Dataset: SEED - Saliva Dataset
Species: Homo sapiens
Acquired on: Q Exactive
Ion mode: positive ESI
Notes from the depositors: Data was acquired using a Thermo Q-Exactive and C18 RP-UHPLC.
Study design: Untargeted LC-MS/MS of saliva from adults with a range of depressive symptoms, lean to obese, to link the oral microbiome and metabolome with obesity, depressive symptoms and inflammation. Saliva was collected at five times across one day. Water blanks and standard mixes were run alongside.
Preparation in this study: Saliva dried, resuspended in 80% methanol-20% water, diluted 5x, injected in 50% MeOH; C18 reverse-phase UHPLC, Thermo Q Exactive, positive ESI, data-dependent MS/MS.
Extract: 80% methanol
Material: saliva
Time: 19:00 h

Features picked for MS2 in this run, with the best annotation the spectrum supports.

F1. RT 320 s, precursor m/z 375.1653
m/z 59.050;0.76 [C3H7O+] 69.070;0.30 [C5H9+] 73.029;0.26 [C3H5O2+] 81.034;0.69 [C5H5O+] 85.029;0.27 [C4H5O2+] 87.044;0.36 [C4H7O2+] 89.060;0.37 [C4H9O2+] 95.049;0.32 [C6H7O+] 97.029;0.26 [C5H5O2+] 99.044;0.75 [C5H7O2+] 109.029;0.70 [C6H5O2+] 111.045;0.38 [C6H7O2+] 113.060;0.41 [C6H9O2+] 125.060;0.38 [C7H9O2+] 141.055;0.53 [C7H9O3+] 155.070;0.25 [C8H11O3+] 185.081;1.00 [C9H13O4+] 375.167;0.44 [precursor]
Identity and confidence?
Best ion formula, uncertain: C17H27O9+.

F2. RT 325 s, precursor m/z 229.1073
m/z 58.066;0.36 59.050;0.86 [C3H7O+] 73.029;0.08 [C3H5O2+] 81.034;0.49 [C5H5O+] 89.060;0.08 [C4H9O2+] 95.049;0.24 [C6H7O+] 97.029;0.12 [C5H5O2+] 103.076;0.32 [C5H11O2+] 109.029;0.61 [C6H5O2+] 111.044;0.10 [C6H7O2+] 125.060;0.22 [C7H9O2+] 127.039;0.11 [C6H7O3+] 137.060;0.28 [C8H9O2+ (loss of C3H8O3)] 141.055;1.00 [C7H9O3+ (loss of C4H8O2)] 153.055;0.23 [C8H9O3+ (loss of C3H8O2)] 157.086;0.09 [C8H13O3+ (loss of C3H4O2)] 171.065;0.11 [C8H11O4+ (loss of C3H6O)] 229.107;0.52 [precursor]
Best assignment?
Ion formula C11H17O5+; adduct and structure open.

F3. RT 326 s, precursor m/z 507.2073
m/z 67.055;0.11 [C5H7+] 71.050;0.10 [C4H7O+] 81.034;0.51 [C5H5O+] 85.029;0.29 [C4H5O2+] 87.044;0.09 [C4H7O2+] 89.060;0.11 [C4H9O2+] 95.050;0.11 [C6H7O+] 97.029;0.16 [C5H5O2+] 97.065;0.10 [C6H9O+] 99.044;0.40 [C5H7O2+] 109.028;0.51 [C6H5O2+] 111.044;0.40 [C6H7O2+] 113.060;0.31 [C6H9O2+] 125.060;0.31 [C7H9O2+] 127.039;0.15 [C6H7O3+] 139.039;0.16 [C7H7O3+] 141.055;1.00 [C7H9O3+] 155.070;0.50 [C8H11O3+]
What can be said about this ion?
Ion formula C22H35O13+; adduct and structure open.

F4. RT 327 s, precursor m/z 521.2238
m/z 71.049;0.32 [C4H7O+] 75.044;0.15 [C3H7O2+] 81.034;0.77 [C5H5O+] 85.029;0.31 [C4H5O2+] 87.044;0.24 [C4H7O2+] 95.050;0.44 [C6H7O+] 97.029;0.36 [C5H5O2+] 97.065;0.27 [C6H9O+] 99.044;0.81 [C5H7O2+] 109.029;0.59 [C6H5O2+] 111.044;0.39 [C6H7O2+] 113.060;0.55 [C6H9O2+] 125.060;0.56 [C7H9O2+] 127.075;0.40 [C7H11O2+] 139.039;0.28 [C7H7O3+] 141.055;1.00 [C7H9O3+] 155.070;0.97 [C8H11O3+] 173.081;0.40 [C8H13O4+]
Annotation?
Ion formula C23H37O13+; adduct and structure open.

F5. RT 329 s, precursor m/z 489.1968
m/z 69.034;0.14 [C4H5O+] 71.050;0.17 [C4H7O+] 81.034;0.93 [C5H5O+] 85.029;0.14 [C4H5O2+] 95.049;0.37 [C6H7O+] 97.029;0.32 [C5H5O2+] 97.065;0.28 [C6H9O+] 99.044;0.67 [C5H7O2+] 109.029;0.64 [C6H5O2+] 111.044;0.73 [C6H7O2+] 113.060;0.50 [C6H9O2+] 123.044;0.15 [C7H7O2+] 125.060;0.29 [C7H9O2+] 127.039;0.29 [C6H7O3+] 127.076;0.17 [C7H11O2+] 139.039;0.30 [C7H7O3+] 141.055;1.00 [C7H9O3+] 155.071;0.36 [C8H11O3+]
Annotation?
Best ion formula, uncertain: C22H33O12+.

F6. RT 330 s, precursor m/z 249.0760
m/z 59.050;0.57 [C3H7O+] 81.034;0.54 [C5H5O+] 87.044;0.44 [C4H7O2+] 95.049;0.25 [C6H7O+] 99.044;0.34 [C5H7O2+] 105.070;0.23 [C8H9+] 109.029;0.45 [C6H5O2+] 111.044;0.33 [C6H7O2+] 133.066;0.34 [C9H9O+] 137.024;0.24 [C7H5O3+] 141.055;0.42 [C7H9O3+] 147.045;0.25 [C9H7O2+] 161.060;0.46 [C10H9O2+ (loss of C3H4O3)] 189.055;0.46 [C11H9O3+ (loss of C2H4O2)] 207.066;0.23 [C11H11O4+ (loss of C2H2O)] 217.051;0.42 221.081;0.26 [C12H13O4+ (loss of CO)] 249.076;1.00 [precursor]
Which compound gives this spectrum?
Ion formula C13H13O5+; adduct and structure open.

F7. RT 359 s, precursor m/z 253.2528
m/z 55.055;0.12 [C4H7+] 57.071;0.85 [C4H9+] 67.055;0.30 [C5H7+] 71.086;1.00 [C5H11+] 81.034;0.11 81.070;0.64 [C6H9+] 83.086;0.27 [C6H11+] 85.101;0.37 [C6H13+] 95.086;0.49 [C7H11+] 97.101;0.14 [C7H13+] 109.029;0.09 109.101;0.40 [C8H13+] 111.117;0.09 [C8H15+] 123.117;0.33 [C9H15+] 141.128;0.51 [C9H17O+] 155.144;0.19 [C10H19O+ (loss of C7H14)] 221.082;0.10 253.253;0.38 [precursor]
What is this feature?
Ion formula C17H33O+; adduct and structure open. Likely class: Fatty Acyls.

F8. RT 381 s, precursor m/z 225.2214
m/z 55.055;0.06 [C4H7+] 57.034;0.07 [C3H5O+] 57.070;1.00 [C4H9+] 67.055;0.09 [C5H7+] 69.070;0.25 [C5H9+] 71.050;0.47 [C4H7O+] 81.034;0.06 81.070;0.31 [C6H9+] 83.086;0.19 [C6H11+] 85.065;0.68 [C5H9O+] 95.086;0.34 [C7H11+] 97.102;0.09 [C7H13+] 109.101;0.30 [C8H13+] 113.097;0.05 [C7H13O+] 123.117;0.20 [C9H15+] 137.133;0.06 [C10H17+ (loss of C5H12O)] 151.148;0.06 [C11H19+ (loss of C4H10O)] 225.222;0.07 [precursor]
Best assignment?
Ion formula C15H29O+; adduct and structure open.

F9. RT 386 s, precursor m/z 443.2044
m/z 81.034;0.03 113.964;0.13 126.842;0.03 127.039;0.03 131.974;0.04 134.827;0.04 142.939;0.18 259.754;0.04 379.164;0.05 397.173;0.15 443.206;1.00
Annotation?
Unknown.

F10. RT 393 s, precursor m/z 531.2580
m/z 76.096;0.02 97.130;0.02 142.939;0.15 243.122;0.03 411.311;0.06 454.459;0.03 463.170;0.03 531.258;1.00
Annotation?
Unknown.

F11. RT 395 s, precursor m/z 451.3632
m/z 51.962;0.03 57.071;0.25 [C4H9+] 71.086;0.21 [C5H11+] 84.896;0.03 85.101;0.19 [C6H13+] 89.060;1.00 133.086;0.30 177.111;0.04 408.839;0.04 410.174;0.04
Identity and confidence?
Likely formula C24H50O7 ([M+H]+, ion C24H51O7+). Likely class: Organooxygen compounds.
Candidates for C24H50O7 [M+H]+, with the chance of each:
  Hexaethylene glycol monododecyl ether, CCCCCCCCCCCCOCCOCCOCCOCCOCCOCCO: 0.30
  something else: 0.70

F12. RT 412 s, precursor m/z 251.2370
m/z 55.055;0.07 [C4H7+] 57.034;0.29 [C3H5O+] 57.070;0.29 [C4H9+] 67.055;0.26 [C5H7+] 69.070;0.25 [C5H9+] 71.086;0.20 [C5H11+] 81.070;0.46 [C6H9+] 83.086;0.07 [C6H11+] 84.960;0.07 93.070;0.07 [C7H9+] 95.086;0.83 [C7H11+] 97.101;0.07 [C7H13+] 109.101;0.40 [C8H13+] 121.102;0.17 [C9H13+] 141.128;0.10 [C9H17O+] 151.148;0.09 [C11H19+] 169.159;1.00 [C11H21O+ (loss of C6H10)] 251.237;0.78 [precursor]
Annotation?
Ion formula C17H31O+; adduct and structure open. Likely class: Organooxygen compounds.

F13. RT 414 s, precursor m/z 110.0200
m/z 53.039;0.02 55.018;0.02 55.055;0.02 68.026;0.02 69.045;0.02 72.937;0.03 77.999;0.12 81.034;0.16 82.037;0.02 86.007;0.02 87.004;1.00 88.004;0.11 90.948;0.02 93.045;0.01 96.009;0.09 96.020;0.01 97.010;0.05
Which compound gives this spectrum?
Not annotated.

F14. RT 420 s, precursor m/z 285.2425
m/z 55.055;0.05 [C4H7+] 57.034;0.14 [C3H5O+] 57.070;0.42 [C4H9+] 67.055;0.07 [C5H7+] 69.070;0.11 [C5H9+] 71.086;0.53 [C5H11+] 81.070;0.21 [C6H9+] 85.101;0.32 [C6H13+] 95.086;0.32 [C7H11+] 97.101;0.07 [C7H13+] 106.911;0.06 109.101;0.09 [C8H13+] 114.895;0.06 224.859;0.07 285.242;1.00 [precursor]
Best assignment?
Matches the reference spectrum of MG 14:0: C17H34O4, ion [M+H-H2O]+. The spectrum gives chain length, not branching or attachment site. Belongs to monoacylglycerol.

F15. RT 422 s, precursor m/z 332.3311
m/z 57.070;0.06 [C4H9+] 58.066;0.14 [C3H8N+] 71.086;0.08 [C5H11+] 85.101;0.05 [C6H13+] 89.060;0.06 91.054;0.59 [C7H7+] 151.096;0.04 240.269;0.32 [C16H34N+ (loss of C7H8)] 263.198;0.03 332.331;1.00 [precursor]
Best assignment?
Ion formula C23H42N+; adduct and structure open. Likely class: Benzene and substituted derivatives.

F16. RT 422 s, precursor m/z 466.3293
m/z 57.070;0.22 [C4H9+] 66.071;0.04 71.086;0.10 [C5H11+] 84.081;0.10 [C5H10N+] 85.102;0.11 [C6H13+] 89.060;0.28 133.086;0.09 155.011;0.10 [C3H8O5P+] 177.112;0.09 294.315;1.00 [C20H40N+] 295.319;0.07 312.327;0.41 [C20H42NO+] 448.318;0.19 [C23H47NO5P+ (loss of H2O)] 466.331;0.18 [precursor]
Identity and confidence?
Likely formula C23H48NO6P ([M+H]+, ion C23H49NO6P+). Likely class: Glycerophospholipids.

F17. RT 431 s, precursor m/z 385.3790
m/z 257.258;0.03 324.326;1.00 [C21H42NO+ (loss of C2H7NO)] 325.330;0.10 385.379;0.13 [precursor]
Annotation?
Ion formula C23H49N2O2+; adduct and structure open.
Candidates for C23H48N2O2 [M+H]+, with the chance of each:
  N,N-dimethyl-3-(octadecanoylamino)propan-1-amine oxide, CCCCCCCCCCCCCCCCCC(=O)NCCC[N+](C)(C)[O-]: 0.26
  N-[2-(2-hydroxyethylamino)ethyl]nonadecanamide, CCCCCCCCCCCCCCCCCCC(=O)NCCNCCO: 0.06
  CC(C)CCCCCCCCCCCCCCC(=O)NCCC[N+](C)(C)[O-]: 0.05
  N-[3-(2-hydroxyethylamino)propyl]octadecanamide, CCCCCCCCCCCCCCCCCC(=O)NCCCNCCO: 0.04
  something else: 0.59
